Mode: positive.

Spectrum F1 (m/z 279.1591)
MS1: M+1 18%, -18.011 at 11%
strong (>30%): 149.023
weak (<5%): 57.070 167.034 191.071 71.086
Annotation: Composition C16H23O4+; not identified further. Class: Benzene and substituted derivatives. Estimated probability 1.00. Eluted at 1576 s. CE 30.
Assigned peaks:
  149.023 C8H5O3+
  57.070 C4H9+

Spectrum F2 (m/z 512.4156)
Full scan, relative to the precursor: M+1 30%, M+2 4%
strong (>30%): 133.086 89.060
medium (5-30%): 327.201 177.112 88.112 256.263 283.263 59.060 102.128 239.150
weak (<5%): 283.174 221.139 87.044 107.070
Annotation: Likely formula C26H54O8 ([M+NH4]+, ion C26H58NO8+). Class: Organooxygen compounds. Estimated probability 0.94. Eluted at 1577 s. CE 30.
Structure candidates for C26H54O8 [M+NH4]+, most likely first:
  Dodecylheptaglycol, CCCCCCCCCCCCOCCOCCOCCOCCOCCOCCOCCO, p=0.30
  CCCCCCCCCCC(C)OCCOCCOCCOCCOCCOCCOCCO (in silico), p=0.05
  not listed, p=0.65
Assigned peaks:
  327.201 C14H31O8+
  256.263 C16H34NO+
  177.112 C8H17O4+
  133.086 C6H13O3+
  89.060 C4H9O2+

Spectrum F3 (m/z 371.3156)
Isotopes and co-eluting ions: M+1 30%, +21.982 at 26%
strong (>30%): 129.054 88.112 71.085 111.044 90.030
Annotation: Composition C22H43O4+; not identified further. Estimated probability 0.96. Eluted at 1576 s. CE 30.
Assigned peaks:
  129.054 C6H9O3+
  111.044 C6H7O2+
  71.085 C5H11+

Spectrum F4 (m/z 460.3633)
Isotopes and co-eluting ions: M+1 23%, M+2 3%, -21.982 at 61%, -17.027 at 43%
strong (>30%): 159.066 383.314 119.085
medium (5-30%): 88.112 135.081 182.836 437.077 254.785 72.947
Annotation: Composition C25H50NO6+; not identified further. Estimated probability 0.99. Eluted at 1576 s. CE 30.
Assigned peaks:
  383.314 C23H43O4+ loss of C2H7NO2
  159.066 C7H11O4+
  135.081 C9H11O+
  119.085 C9H11+

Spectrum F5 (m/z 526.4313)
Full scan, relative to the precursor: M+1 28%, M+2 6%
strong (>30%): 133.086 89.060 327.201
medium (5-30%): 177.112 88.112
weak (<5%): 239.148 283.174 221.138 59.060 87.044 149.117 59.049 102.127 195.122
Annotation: Likely formula C27H56O8 ([M+NH4]+, ion C27H60NO8+). Estimated probability 0.98. Eluted at 1578 s. CE 30.
Structure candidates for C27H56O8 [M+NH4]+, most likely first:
  CCCCCCCCCCCCCOCCOCCOCCOCCOCCOCCOCCO, p=0.19
  CCCCCCCCCCCC(C)OCCOCCOCCOCCOCCOCCOCCO (in silico), p=0.10
  not listed, p=0.71
Assigned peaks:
  327.201 C14H31O8+
  283.174 C12H27O7+
  239.148 C10H23O6+

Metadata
Source: Caenorhabditis elegans
Instrument: Thermo Orbitrap ID-X Tribrid
This injection: material: whole worms (day 1 adults); time: day 1 adult; genotype: wild type; medium: NGM plates with OP50, 51 mM NaCl; method: positive mode lipidomics, C18; sample source: C.Elegans tissue
Dataset: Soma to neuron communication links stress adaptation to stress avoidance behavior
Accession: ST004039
